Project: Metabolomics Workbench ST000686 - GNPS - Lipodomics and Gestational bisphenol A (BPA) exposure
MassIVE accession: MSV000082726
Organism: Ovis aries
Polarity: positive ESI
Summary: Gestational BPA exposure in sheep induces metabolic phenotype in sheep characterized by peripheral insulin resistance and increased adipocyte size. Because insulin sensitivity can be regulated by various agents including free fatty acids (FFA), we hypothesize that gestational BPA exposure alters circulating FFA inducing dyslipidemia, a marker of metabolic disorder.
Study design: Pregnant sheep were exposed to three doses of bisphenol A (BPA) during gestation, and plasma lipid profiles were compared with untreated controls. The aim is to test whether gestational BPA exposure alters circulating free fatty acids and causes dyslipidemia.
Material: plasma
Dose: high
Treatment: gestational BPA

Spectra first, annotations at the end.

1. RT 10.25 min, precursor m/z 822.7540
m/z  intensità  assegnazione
822.7527  100  precursor
805.7253  1
593.5476  1
591.5310  2  C38H71O4+
579.5325  2  C37H71O4+
577.5175  22  C37H69O4+
565.5171  1  C36H69O4+
563.5021  19  C36H67O4+
551.5020  10  C35H67O4+
549.4858  32  C35H65O4+
537.4854  3  C34H65O4+
535.4688  6  C34H63O4+
523.4698  23  C33H63O4+
521.4530  1  C33H61O4+
2. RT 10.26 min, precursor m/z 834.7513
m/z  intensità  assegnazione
834.7541  100  precursor
817.7343  1
816.8163  1
605.5498  6  C39H73O4+
603.5320  2  C39H71O4+
591.5331  11  C38H71O4+
589.5168  2  C38H69O4+
577.5174  30  C37H69O4+
575.5014  15  C37H67O4+
565.5175  1  C36H69O4+
563.5020  14  C36H67O4+
561.4859  16  C36H65O4+
549.4862  5  C35H65O4+
547.4709  6  C35H63O4+
537.4859  11  C34H65O4+
535.4703  12  C34H63O4+
533.4542  1
339.2873  1
313.2728  1
184.0722  1
3. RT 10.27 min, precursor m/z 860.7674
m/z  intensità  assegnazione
860.7696  100  precursor
843.7428  4  C54H99O6+
825.7358  1
603.5339  15  C39H71O4+
601.5179  17  C39H69O4+
591.5348  2  C38H71O4+
589.5174  9  C38H69O4+
587.5026  10  C38H67O4+
577.5166  2  C37H69O4+
575.5026  10  C37H67O4+
573.4869  8  C37H65O4+
565.5186  4  C36H69O4+
563.5029  21  C36H67O4+
561.4871  20  C36H65O4+
559.4711  1
339.2881  1
265.2532  1
263.2359  1  C18H31O+
4. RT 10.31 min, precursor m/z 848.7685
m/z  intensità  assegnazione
848.7676  100  precursor
831.7407  1
605.5466  1
603.5327  11  C39H71O4+
591.5320  1
589.5173  5  C38H69O4+
577.5171  32  C37H69O4+
575.5009  40  C37H67O4+
563.4998  4  C36H67O4+
561.4875  3  C36H65O4+
551.5012  12  C35H67O4+
549.4854  38  C35H65O4+
547.4697  2
5. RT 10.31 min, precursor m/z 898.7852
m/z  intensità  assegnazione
898.7836  100  precursor
881.7561  11  C57H101O6+
880.8467  1
863.7469  1  C57H99O5+
627.5359  1
625.5177  11  C41H69O4+
605.5489  2  C39H73O4+
603.5328  11  C39H71O4+
601.5176  11  C39H69O4+
599.5020  16  C39H67O4+
597.4846  4  C39H65O4+
577.5182  25  C37H69O4+
575.5015  4  C37H67O4+
551.5005  3  C35H67O4+
339.2877  3  C21H39O3+
337.2749  1
313.2727  2  C19H37O3+
287.2356  2  C20H31O+
269.2258  1  C20H29+
265.2518  1
261.2197  1
243.2089  1
203.1783  1  C15H23+
6. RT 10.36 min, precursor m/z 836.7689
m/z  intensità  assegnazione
836.7689  100  precursor
834.0562  1
693.5557  1
607.5648  2  C39H75O4+
605.5497  1
593.5480  1
591.5339  4  C38H71O4+
579.5341  1
577.5172  39  C37H69O4+
565.5169  5  C36H69O4+
563.5011  41  C36H67O4+
551.5013  2  C35H67O4+
549.4863  7  C35H65O4+
537.4862  31  C34H65O4+
535.4694  2
265.2524  1
239.2352  1
184.0724  2
7. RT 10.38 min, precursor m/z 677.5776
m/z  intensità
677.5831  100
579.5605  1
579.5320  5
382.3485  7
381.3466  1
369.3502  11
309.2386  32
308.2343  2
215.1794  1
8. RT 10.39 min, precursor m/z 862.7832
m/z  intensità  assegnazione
862.7833  100  precursor
845.7547  1
605.5459  1
603.5330  28  C39H71O4+
591.5333  7  C38H71O4+
589.5164  10  C38H69O4+
577.5164  5  C37H69O4+
575.5016  11  C37H67O4+
565.5168  6  C36H69O4+
563.5017  47  C36H67O4+
561.4837  2
9. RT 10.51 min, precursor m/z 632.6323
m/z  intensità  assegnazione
632.6323  100  precursor
614.6202  6  C42H80NO+
602.6188  3  C41H80NO+
368.3886  1
282.2781  5  C18H36NO+
278.2801  3
265.2709  1
264.9997  1
264.2669  36  C18H34N+
262.2512  1
252.2667  4  C17H34N+
10. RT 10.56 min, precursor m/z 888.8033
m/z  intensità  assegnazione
888.7993  100  precursor
871.7733  3  C56H103O6+
870.8634  3
624.6230  1
617.5461  1
615.5334  2  C40H71O4+
606.6160  1  C40H80NO2+
605.5488  1  C39H73O4+
603.5322  27  C39H71O4+
601.5171  15  C39H69O4+
593.5474  2  C38H73O4+
591.5327  16  C38H71O4+
589.5164  20  C38H69O4+
587.5011  5  C38H67O4+
577.5171  2  C37H69O4+
575.5010  2  C37H67O4+
565.5160  2  C36H69O4+
339.2884  1
327.2882  1
265.2511  1
263.2359  1
11. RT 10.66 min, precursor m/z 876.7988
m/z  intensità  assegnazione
876.7993  100  precursor
859.7723  2
605.5482  7  C39H73O4+
603.5334  37  C39H71O4+
591.5342  1
579.5328  12  C37H71O4+
577.5176  58  C37H69O4+
575.5019  16  C37H67O4+
12. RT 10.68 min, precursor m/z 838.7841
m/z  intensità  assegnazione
838.7817  100  precursor
779.6082  2
761.4966  3
593.5509  3  C38H73O4+
579.5352  23  C37H71O4+
565.5175  62  C36H69O4+
551.5016  38  C35H67O4+
537.4858  18  C34H65O4+
369.3503  6  C27H45+
257.2337  2
184.0711  3
13. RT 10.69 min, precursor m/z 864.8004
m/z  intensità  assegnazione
864.7996  100  precursor
847.7709  1
605.5494  8  C39H73O4+
593.5485  2  C38H73O4+
591.5333  38  C38H71O4+
579.5334  5  C37H71O4+
577.5178  35  C37H69O4+
565.5176  34  C36H69O4+
563.5025  14  C36H67O4+
551.5008  1
14. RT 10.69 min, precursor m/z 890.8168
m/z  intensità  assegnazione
890.8157  100  precursor
873.7889  3
869.7545  2
617.5494  4  C40H73O4+
605.5491  8  C39H73O4+
603.5344  46  C39H71O4+
593.5489  7  C38H73O4+
591.5341  71  C38H71O4+
589.5179  15  C38H69O4+
577.5172  4  C37H69O4+
575.5013  2
15. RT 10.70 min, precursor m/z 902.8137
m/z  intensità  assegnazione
902.8149  100  precursor
885.7885  3  C57H105O6+
884.8773  3
629.5472  1
607.5642  2
605.5479  24  C39H73O4+
603.5327  48  C39H71O4+
601.5170  23  C39H69O4+
591.5328  1
579.5333  2  C37H71O4+
341.3036  1
339.2881  2
16. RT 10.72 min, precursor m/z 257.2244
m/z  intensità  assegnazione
257.2257  100  precursor
240.1270  1
215.1769  1
201.1633  7  C15H21+
189.1621  2  C14H21+
187.1487  3  C14H19+
175.1476  11  C13H19+
173.1318  2  C13H17+
163.1459  3
161.1309  14  C12H17+
159.1157  2  C12H15+
155.9774  1
149.1313  6  C11H17+
147.1165  10  C11H15+
145.1036  2
135.1155  11  C10H15+
133.1009  5  C10H13+
131.0816  2
123.1174  1  C9H15+
121.1014  2  C9H13+
119.0842  5  C9H11+
109.1004  4  C8H13+
107.0851  3  C8H11+
105.0707  4  C8H9+
98.9771  1
95.0851  5  C7H11+
93.0697  3  C7H9+
91.0547  3  C7H7+
83.0839  1
81.0705  4  C6H9+
79.0544  3  C6H7+
77.0393  1  C6H5+
71.0867  1
67.0552  3
61.0892  1
60.0830  2
17. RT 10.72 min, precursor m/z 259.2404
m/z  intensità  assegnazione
259.2409  100  precursor
231.2106  2  C17H27+
203.1796  13  C15H23+
200.0608  2
189.1605  5
179.1793  5  C13H23+
175.1454  7
174.1373  1
173.1376  1
165.1642  2  C12H21+
163.1463  6
161.1322  9  C12H17+
159.0316  7
152.1012  1
149.1318  6  C11H17+
147.1161  18  C11H15+
145.1013  2  C11H13+
139.9999  9
138.9700  2
135.1168  2  C10H15+
133.1003  11  C10H13+
123.1199  2
121.1017  5  C9H13+
119.0851  16  C9H11+
109.1015  3  C8H13+
107.0864  3
105.0705  7  C8H9+
98.9756  9
95.0846  5  C7H11+
93.0707  3  C7H9+
91.0532  5  C7H7+
81.0709  5
79.0563  3
69.0709  3
57.0767  1
55.0563  2
18. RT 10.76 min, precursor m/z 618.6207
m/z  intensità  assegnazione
618.6167  100  precursor
600.6053  7  C41H78NO+
588.6058  2  C40H78NO+
354.3723  2
282.2785  6  C18H36NO+
264.2677  42  C18H34N+
252.2679  4  C17H34N+
250.2521  5  C17H32N+

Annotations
1 (822.7540): triacylglycerol; TG 48:1; C51H96O6; [M+NH4]+.
2 (834.7513): Level 3: TG 49:2 | C52H96O6 | [M+NH4]+.
3 (860.7674): triacylglycerol; TG 51:3; C54H98O6; [M+NH4]+.
4 (848.7685): Lipid: TG 50:2 (C53H98O6, [M+NH4]+). Sum composition; the individual chains are not resolved.
5 (898.7852): [M+NH4]+ of TG 54:5, C57H100O6 (rule-based lipid annotation).
6 (836.7689): [M+NH4]+ of TG 49:1, C52H98O6 (rule-based lipid annotation).
7 (677.5776): Not annotated.
8 (862.7832): Level 3: TG 51:2 | C54H100O6 | [M+NH4]+.
9 (632.6323): Fragments are those of a ceramide. Mass fits Cer 18:1;O2/24:0, C42H83NO3, as [M+H-H2O]+.
10 (888.8033): triacylglycerol; TG 53:3; C56H102O6; [M+NH4]+.
11 (876.7988): Level 3: TG 52:2 | C55H102O6 | [M+NH4]+. Sum composition; the individual chains are not resolved.
12 (838.7841): [M+NH4]+ of TG 49:0, C52H100O6 (rule-based lipid annotation). Sum composition; the individual chains are not resolved.
13 (864.8004): [M+NH4]+ of TG 51:1, C54H102O6 (rule-based lipid annotation).
14 (890.8168): [M+NH4]+ of TG 53:2, C56H104O6 (rule-based lipid annotation).
15 (902.8137): Level 3: TG 54:3 | C57H104O6 | [M+NH4]+.
16 (257.2244): Composition C19H29+; not identified further.
Possible structures (probability): Androstane-3,17-diol, CC12CCC3C(CCC4CC(O)CCC43C)C1CCC2O as [M+H-2H2O]+ (0.17) | CC12CCCC1C1CC=C3CC(O)CCC3(C)C1CC2 as [M+H-H2O]+ (0.09) | CC12CCCC=C1CCC1C2CCC2(C)C(O)CCC12 as [M+H-H2O]+ (0.09) | other (0.65)
17 (259.2404): Composition C19H31+; not identified further.
18 (618.6207): Level 3: Cer 18:1;O2/23:0 | C41H81NO3 | [M+H-H2O]+.
